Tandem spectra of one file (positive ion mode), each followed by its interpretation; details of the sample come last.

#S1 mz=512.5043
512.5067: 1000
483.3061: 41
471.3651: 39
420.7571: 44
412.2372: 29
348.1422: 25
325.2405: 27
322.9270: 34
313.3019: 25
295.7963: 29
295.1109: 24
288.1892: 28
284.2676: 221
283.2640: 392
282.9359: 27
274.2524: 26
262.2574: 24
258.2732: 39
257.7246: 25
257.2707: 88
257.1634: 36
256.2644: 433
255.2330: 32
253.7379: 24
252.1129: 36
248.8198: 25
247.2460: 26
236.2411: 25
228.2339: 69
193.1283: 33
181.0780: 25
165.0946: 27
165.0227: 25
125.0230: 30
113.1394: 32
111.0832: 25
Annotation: Composition C32H66NO3+; not identified further. It comes off at 11.8 min.
Peak formulas, by exact mass: 255.2330 C16H31O2+ | 256.2644 C16H34NO+ | 274.2524 C19H32N+ | 283.2640 C18H35O2+ | 512.5067 C32H66NO3+ precursor

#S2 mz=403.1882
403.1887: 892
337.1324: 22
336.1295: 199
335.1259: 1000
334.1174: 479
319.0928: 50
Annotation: Likely formula C24H28O4 ([M+Na]+, ion C24H28NaO4+). It comes off at 9.2 min.
Ranked candidates for C24H28O4 [M+Na]+: Ponfolin, C=CC(C)(C)Oc1c2c(c(C(C)(C)C=C)c3oc(=O)ccc13)OC(C)(C)C=C2 0.26 | Clausarin, C=CC(C)(C)c1cc2c(O)c3c(c(C(C)(C)C=C)c2oc1=O)OC(C)(C)C=C3 0.04 | not listed 0.70
Peak formulas, by exact mass: 334.1174 C19H19NaO4+• | 335.1259 C19H20NaO4+ (loss of C5H8) | 403.1887 C24H28NaO4+ precursor

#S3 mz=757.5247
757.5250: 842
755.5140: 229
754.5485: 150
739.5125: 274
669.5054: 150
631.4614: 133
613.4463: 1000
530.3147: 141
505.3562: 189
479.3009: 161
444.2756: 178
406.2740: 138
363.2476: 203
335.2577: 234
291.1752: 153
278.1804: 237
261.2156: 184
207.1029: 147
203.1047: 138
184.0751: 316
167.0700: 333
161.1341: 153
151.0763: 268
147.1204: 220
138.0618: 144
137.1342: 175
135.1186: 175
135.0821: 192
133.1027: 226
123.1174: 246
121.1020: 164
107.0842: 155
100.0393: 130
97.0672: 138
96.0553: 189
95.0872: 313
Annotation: Precursor ion composition C39H66FN10O4+; no structure assigned. It comes off at 11.7 min.
Peak formulas, by exact mass: 96.0553 C4H6N3+ | 100.0393 C4H6NO2+ | 123.1174 C9H15+ | 133.1027 C7H14FO+ | 135.0821 C6H12FO2+ | 135.1186 C7H16FO+ | 161.1341 C9H18FO+ | 167.0700 C9H11O3+ | 207.1029 C9H16FO4+ | 261.2156 C9H25N8O+ | 530.3147 C28H41FN5O4+ | 739.5125 C39H64FN10O3+ (loss of H2O) | 757.5250 C39H66FN10O4+ precursor

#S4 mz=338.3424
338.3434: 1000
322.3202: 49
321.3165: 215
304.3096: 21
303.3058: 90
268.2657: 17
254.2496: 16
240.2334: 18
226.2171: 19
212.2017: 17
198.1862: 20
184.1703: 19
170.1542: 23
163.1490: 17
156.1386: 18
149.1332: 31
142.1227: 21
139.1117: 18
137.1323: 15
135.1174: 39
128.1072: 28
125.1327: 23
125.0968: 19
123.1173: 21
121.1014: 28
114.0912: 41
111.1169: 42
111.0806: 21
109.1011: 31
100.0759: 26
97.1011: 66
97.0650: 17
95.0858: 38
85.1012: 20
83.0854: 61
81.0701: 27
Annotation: FA 22:1 amide, C22H43NO, [M+H]+ (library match). Double-bond position and branching are not determined. It comes off at 11.3 min.
Peak formulas, by exact mass: 81.0701 C6H9+ | 83.0854 C6H11+ | 85.1012 C6H13+ | 95.0858 C7H11+ | 97.0650 C6H9O+ | 97.1011 C7H13+ | 100.0759 C5H10NO+ | 109.1011 C8H13+ | 111.0806 C7H11O+ | 111.1169 C8H15+ | 114.0912 C6H12NO+ | 121.1014 C9H13+ | 123.1173 C9H15+ | 125.0968 C8H13O+ | 125.1327 C9H17+ | 128.1072 C7H14NO+ | 135.1174 C10H15+ | 137.1323 C10H17+ | 139.1117 C9H15O+ | 142.1227 C8H16NO+ | 149.1332 C11H17+ | 156.1386 C9H18NO+ | 163.1490 C12H19+ | 170.1542 C10H20NO+ | 184.1703 C11H22NO+ | 198.1862 C12H24NO+ | 212.2017 C13H26NO+ | 226.2171 C14H28NO+ | 240.2334 C15H30NO+ (loss of C7H14) | 303.3058 C22H39+ (loss of H2O + NH3) | 321.3165 C22H41O+ (loss of NH3) | 338.3434 C22H44NO+ precursor

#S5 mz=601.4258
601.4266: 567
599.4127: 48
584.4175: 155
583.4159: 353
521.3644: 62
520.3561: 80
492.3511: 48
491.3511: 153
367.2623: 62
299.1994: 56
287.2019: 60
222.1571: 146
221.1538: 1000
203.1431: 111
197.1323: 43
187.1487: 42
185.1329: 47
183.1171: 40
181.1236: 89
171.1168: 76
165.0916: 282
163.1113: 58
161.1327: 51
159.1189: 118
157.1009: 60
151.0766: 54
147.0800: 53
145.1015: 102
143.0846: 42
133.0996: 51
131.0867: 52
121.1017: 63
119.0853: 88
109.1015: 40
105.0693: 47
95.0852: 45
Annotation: Composition C40H57O4+; not identified further. Class: Prenol lipids. It comes off at 10.5 min.
Peak formulas, by exact mass: 95.0852 C7H11+ | 105.0693 C8H9+ | 109.1015 C8H13+ | 119.0853 C9H11+ | 121.1017 C9H13+ | 145.1015 C11H13+ | 147.0800 C10H11O+ | 157.1009 C12H13+ | 161.1327 C12H17+ | 163.1113 C11H15O+ | 165.0916 C10H13O2+ | 171.1168 C13H15+ | 183.1171 C14H15+ | 185.1329 C14H17+ | 187.1487 C14H19+ | 197.1323 C15H17+ | 203.1431 C14H19O+ | 221.1538 C14H21O2+ | 287.2019 C19H27O2+ | 367.2623 C25H35O2+ | 491.3511 C33H47O3+ | 521.3644 C34H49O4+ (loss of C6H8) | 583.4159 C40H55O3+ (loss of H2O) | 601.4266 C40H57O4+ precursor

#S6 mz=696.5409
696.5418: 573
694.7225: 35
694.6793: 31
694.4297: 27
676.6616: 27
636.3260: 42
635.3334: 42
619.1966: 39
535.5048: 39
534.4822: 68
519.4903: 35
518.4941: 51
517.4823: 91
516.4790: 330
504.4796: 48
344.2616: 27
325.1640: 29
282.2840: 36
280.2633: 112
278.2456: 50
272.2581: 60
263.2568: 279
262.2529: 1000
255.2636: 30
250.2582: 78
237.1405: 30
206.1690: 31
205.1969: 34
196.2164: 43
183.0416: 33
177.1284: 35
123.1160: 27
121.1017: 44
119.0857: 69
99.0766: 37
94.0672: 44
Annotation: Composition C40H74NO8+; not identified further. Class: Sphingolipids. It comes off at 11.5 min.
Peak formulas, by exact mass: 119.0857 C9H11+ | 121.1017 C9H13+ | 262.2529 C18H32N+ | 272.2581 C16H34NO2+ | 280.2633 C18H34NO+ | 504.4796 C33H62NO2+ | 516.4790 C34H62NO2+ | 518.4941 C34H64NO2+ | 696.5418 C40H74NO8+ precursor

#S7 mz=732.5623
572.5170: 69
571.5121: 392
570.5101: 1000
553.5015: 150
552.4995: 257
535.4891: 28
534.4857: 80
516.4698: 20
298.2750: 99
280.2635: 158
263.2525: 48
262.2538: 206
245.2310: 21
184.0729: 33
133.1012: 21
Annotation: Likely formula C40H77NO10 ([M+H]+, ion C40H78NO10+). Class: Sphingolipids. It comes off at 11.0 min.
Peak formulas, by exact mass: 262.2538 C18H32N+ | 280.2635 C18H34NO+ | 298.2750 C18H36NO2+ | 552.4995 C34H66NO4+ | 570.5101 C34H68NO5+

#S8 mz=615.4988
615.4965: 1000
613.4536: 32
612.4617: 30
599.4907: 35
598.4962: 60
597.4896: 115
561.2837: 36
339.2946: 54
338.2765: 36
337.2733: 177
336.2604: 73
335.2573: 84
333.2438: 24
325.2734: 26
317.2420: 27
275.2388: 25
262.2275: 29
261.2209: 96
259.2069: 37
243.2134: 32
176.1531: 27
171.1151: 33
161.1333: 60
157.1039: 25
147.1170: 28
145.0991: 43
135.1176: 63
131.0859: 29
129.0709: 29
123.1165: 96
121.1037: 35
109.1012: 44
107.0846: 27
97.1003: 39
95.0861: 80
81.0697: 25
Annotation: Best ion formula, uncertain: C39H67O5+. It comes off at 11.5 min.
Peak formulas, by exact mass: 81.0697 C6H9+ | 95.0861 C7H11+ | 97.1003 C7H13+ | 107.0846 C8H11+ | 109.1012 C8H13+ | 123.1165 C9H15+ | 129.0709 C10H9+ | 131.0859 C10H11+ | 135.1176 C10H15+ | 147.1170 C11H15+ | 161.1333 C12H17+ | 259.2069 C18H27O+ | 261.2209 C18H29O+ | 325.2734 C20H37O3+ | 333.2438 C21H33O3+ | 335.2573 C21H35O3+ | 337.2733 C21H37O3+ | 597.4896 C39H65O4+ (loss of H2O) | 598.4962 C39H66O4+• | 615.4965 C39H67O5+ precursor

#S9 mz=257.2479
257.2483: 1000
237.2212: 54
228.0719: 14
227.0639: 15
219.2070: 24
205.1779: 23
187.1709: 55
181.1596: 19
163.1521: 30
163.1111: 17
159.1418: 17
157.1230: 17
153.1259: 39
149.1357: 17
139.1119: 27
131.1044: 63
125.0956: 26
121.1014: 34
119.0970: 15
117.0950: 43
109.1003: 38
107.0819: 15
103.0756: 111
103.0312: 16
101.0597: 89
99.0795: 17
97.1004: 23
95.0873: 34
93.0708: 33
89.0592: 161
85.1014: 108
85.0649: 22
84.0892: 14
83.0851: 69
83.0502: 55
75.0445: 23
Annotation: Composition C16H33O2+; not identified further. Class: Fatty Acyls. It comes off at 9.9 min.
Ranked candidates for C16H32O2 [M+H]+: Methyl pentadecanoate, CCCCCCCCCCCCCCC(=O)OC 0.30 | Ethyl myristate, CCCCCCCCCCCCCC(=O)OCC 0.04 | not listed 0.66
Peak formulas, by exact mass: 75.0445 C3H7O2+ | 83.0851 C6H11+ | 85.0649 C5H9O+ | 85.1014 C6H13+ | 93.0708 C7H9+ | 97.1004 C7H13+ | 101.0597 C5H9O2+ | 103.0756 C5H11O2+ | 121.1014 C9H13+ | 125.0956 C8H13O+ | 139.1119 C9H15O+ | 157.1230 C9H17O2+ | 257.2483 C16H33O2+ precursor

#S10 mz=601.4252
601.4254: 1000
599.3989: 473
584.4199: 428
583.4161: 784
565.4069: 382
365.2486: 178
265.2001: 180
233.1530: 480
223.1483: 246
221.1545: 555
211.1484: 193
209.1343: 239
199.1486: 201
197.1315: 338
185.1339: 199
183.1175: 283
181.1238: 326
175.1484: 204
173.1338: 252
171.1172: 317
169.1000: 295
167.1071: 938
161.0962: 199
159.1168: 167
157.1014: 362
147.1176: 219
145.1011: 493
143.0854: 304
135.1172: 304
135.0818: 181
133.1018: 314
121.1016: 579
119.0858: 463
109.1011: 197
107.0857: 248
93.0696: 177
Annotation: Composition C40H57O4+; not identified further. Class: Prenol lipids. It comes off at 9.4 min.
Peak formulas, by exact mass: 93.0696 C7H9+ | 107.0857 C8H11+ | 109.1011 C8H13+ | 119.0858 C9H11+ | 121.1016 C9H13+ | 133.1018 C10H13+ | 135.1172 C10H15+ | 143.0854 C11H11+ | 145.1011 C11H13+ | 147.1176 C11H15+ | 157.1014 C12H13+ | 159.1168 C12H15+ | 161.0962 C11H13O+ | 167.1071 C10H15O2+ | 171.1172 C13H15+ | 175.1484 C13H19+ | 183.1175 C14H15+ | 199.1486 C15H19+ | 211.1484 C16H19+ | 221.1545 C14H21O2+ | 223.1483 C17H19+ | 233.1530 C15H21O2+ | 365.2486 C25H33O2+ | 583.4161 C40H55O3+ (loss of H2O) | 601.4254 C40H57O4+ precursor

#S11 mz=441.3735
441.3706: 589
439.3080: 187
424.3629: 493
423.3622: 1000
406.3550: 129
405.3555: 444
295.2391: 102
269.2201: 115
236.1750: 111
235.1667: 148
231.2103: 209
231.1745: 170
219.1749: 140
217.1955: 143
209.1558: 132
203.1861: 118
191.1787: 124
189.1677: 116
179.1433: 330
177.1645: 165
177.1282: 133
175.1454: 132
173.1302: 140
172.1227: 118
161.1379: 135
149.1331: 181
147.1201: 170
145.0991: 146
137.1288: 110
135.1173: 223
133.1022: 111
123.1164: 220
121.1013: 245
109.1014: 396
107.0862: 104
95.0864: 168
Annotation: Composition C30H49O2+; not identified further. It comes off at 9.8 min.
Peak formulas, by exact mass: 95.0864 C7H11+ | 107.0862 C8H11+ | 109.1014 C8H13+ | 121.1013 C9H13+ | 123.1164 C9H15+ | 133.1022 C10H13+ | 135.1173 C10H15+ | 149.1331 C11H17+ | 177.1282 C12H17O+ | 177.1645 C13H21+ | 179.1433 C12H19O+ | 191.1787 C14H23+ | 217.1955 C16H25+ | 219.1749 C15H23O+ | 231.1745 C16H23O+ | 231.2103 C17H27+ | 423.3622 C30H47O+ (loss of H2O) | 441.3706 C30H49O2+ precursor

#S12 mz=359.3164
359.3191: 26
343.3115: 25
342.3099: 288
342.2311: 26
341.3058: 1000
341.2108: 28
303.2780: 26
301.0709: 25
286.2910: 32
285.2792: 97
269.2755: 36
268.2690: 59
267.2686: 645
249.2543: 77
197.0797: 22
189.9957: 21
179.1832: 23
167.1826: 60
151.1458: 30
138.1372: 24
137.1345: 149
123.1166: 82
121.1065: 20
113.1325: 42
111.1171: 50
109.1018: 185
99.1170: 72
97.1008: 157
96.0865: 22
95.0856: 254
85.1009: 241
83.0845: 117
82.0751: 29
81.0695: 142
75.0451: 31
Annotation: [M+H]+ of C21H42O4. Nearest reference: MG 18:0; the fit is partial. Belongs to monoacylglycerol. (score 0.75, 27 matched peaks). It comes off at 10.3 min.
Peak formulas, by exact mass: 75.0451 C3H7O2+ | 81.0695 C6H9+ | 85.1009 C6H13+ | 95.0856 C7H11+ | 97.1008 C7H13+ | 99.1170 C7H15+ | 109.1018 C8H13+ | 111.1171 C8H15+ | 123.1166 C9H15+ | 267.2686 C18H35O+ (loss of C3H8O3) | 285.2792 C18H37O2+ (loss of C3H6O2) | 341.3058 C21H41O3+ (loss of H2O) | 359.3191 C21H43O4+ precursor

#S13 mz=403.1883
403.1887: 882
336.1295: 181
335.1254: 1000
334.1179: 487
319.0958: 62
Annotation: Likely formula C24H28O4 ([M+Na]+, ion C24H28NaO4+). It comes off at 9.2 min.
Ranked candidates for C24H28O4 [M+Na]+: Ponfolin, C=CC(C)(C)Oc1c2c(c(C(C)(C)C=C)c3oc(=O)ccc13)OC(C)(C)C=C2 0.26 | Clausarin, C=CC(C)(C)c1cc2c(O)c3c(c(C(C)(C)C=C)c2oc1=O)OC(C)(C)C=C3 0.04 | not listed 0.70
Peak formulas, by exact mass: 334.1179 C19H19NaO4+• | 335.1254 C19H20NaO4+ (loss of C5H8) | 403.1887 C24H28NaO4+ precursor

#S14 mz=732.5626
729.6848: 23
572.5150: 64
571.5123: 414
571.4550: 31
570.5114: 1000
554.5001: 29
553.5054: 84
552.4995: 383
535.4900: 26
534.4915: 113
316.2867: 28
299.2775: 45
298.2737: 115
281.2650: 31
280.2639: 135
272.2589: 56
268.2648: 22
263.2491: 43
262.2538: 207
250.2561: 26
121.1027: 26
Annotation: Likely formula C40H77NO10 ([M+H]+, ion C40H78NO10+). Class: Sphingolipids. It comes off at 11.1 min.
Peak formulas, by exact mass: 262.2538 C18H32N+ | 272.2589 C16H34NO2+ | 280.2639 C18H34NO+ | 298.2737 C18H36NO2+ | 552.4995 C34H66NO4+ | 570.5114 C34H68NO5+

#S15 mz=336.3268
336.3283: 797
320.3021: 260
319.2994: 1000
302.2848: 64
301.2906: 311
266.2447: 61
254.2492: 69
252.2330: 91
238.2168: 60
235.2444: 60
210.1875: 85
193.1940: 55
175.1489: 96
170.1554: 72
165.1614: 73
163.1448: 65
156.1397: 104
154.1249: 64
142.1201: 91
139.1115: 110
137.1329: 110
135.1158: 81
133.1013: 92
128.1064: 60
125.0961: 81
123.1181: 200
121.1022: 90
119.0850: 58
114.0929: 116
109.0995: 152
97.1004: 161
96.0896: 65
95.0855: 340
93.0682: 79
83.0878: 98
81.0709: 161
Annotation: Composition C22H42NO+; not identified further. It comes off at 10.6 min.
Peak formulas, by exact mass: 81.0709 C6H9+ | 95.0855 C7H11+ | 97.1004 C7H13+ | 119.0850 C9H11+ | 121.1022 C9H13+ | 125.0961 C8H13O+ | 128.1064 C7H14NO+ | 133.1013 C10H13+ | 137.1329 C10H17+ | 139.1115 C9H15O+ | 175.1489 C13H19+ | 238.2168 C15H28NO+ (loss of C7H14) | 252.2330 C16H30NO+ (loss of C6H12) | 302.2848 C21H36N+ (loss of CH6O) | 319.2994 C22H39O+ (loss of NH3) | 336.3283 C22H42NO+ precursor

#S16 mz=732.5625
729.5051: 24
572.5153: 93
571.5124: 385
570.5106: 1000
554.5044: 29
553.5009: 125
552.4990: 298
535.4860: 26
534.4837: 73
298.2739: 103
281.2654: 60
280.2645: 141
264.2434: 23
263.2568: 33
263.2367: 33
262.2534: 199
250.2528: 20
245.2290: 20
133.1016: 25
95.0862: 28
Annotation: Likely formula C40H77NO10 ([M+H]+, ion C40H78NO10+). Class: Sphingolipids. It comes off at 11.1 min.
Peak formulas, by exact mass: 262.2534 C18H32N+ | 280.2645 C18H34NO+ | 298.2739 C18H36NO2+ | 552.4990 C34H66NO4+ | 570.5106 C34H68NO5+

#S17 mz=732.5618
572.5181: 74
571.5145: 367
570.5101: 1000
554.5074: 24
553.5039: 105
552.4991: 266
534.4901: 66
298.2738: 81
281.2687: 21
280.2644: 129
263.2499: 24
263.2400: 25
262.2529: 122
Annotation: Likely formula C40H77NO10 ([M+H]+, ion C40H78NO10+). Class: Sphingolipids. It comes off at 11.1 min.
Peak formulas, by exact mass: 262.2529 C18H32N+ | 280.2644 C18H34NO+ | 298.2738 C18H36NO2+ | 534.4901 C34H64NO3+ | 552.4991 C34H66NO4+ | 570.5101 C34H68NO5+

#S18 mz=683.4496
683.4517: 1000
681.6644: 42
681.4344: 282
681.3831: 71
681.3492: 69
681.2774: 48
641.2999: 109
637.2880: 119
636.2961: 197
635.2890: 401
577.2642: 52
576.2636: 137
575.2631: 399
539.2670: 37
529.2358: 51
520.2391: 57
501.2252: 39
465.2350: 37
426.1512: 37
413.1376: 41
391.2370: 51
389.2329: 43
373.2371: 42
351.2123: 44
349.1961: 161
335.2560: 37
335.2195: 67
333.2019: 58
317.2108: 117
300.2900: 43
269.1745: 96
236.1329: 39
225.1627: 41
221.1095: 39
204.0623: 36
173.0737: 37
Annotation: Unknown. It comes off at 10.2 min.

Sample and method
Sample origin: Citrus sinensis
Acquired on: maXis 4G
Study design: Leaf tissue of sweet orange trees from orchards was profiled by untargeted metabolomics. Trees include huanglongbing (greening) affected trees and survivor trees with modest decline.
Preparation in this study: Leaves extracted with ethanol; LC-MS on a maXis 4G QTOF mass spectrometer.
Material: leaf
Extract: ethanol
Method: maXis 4G LC-MS
Project: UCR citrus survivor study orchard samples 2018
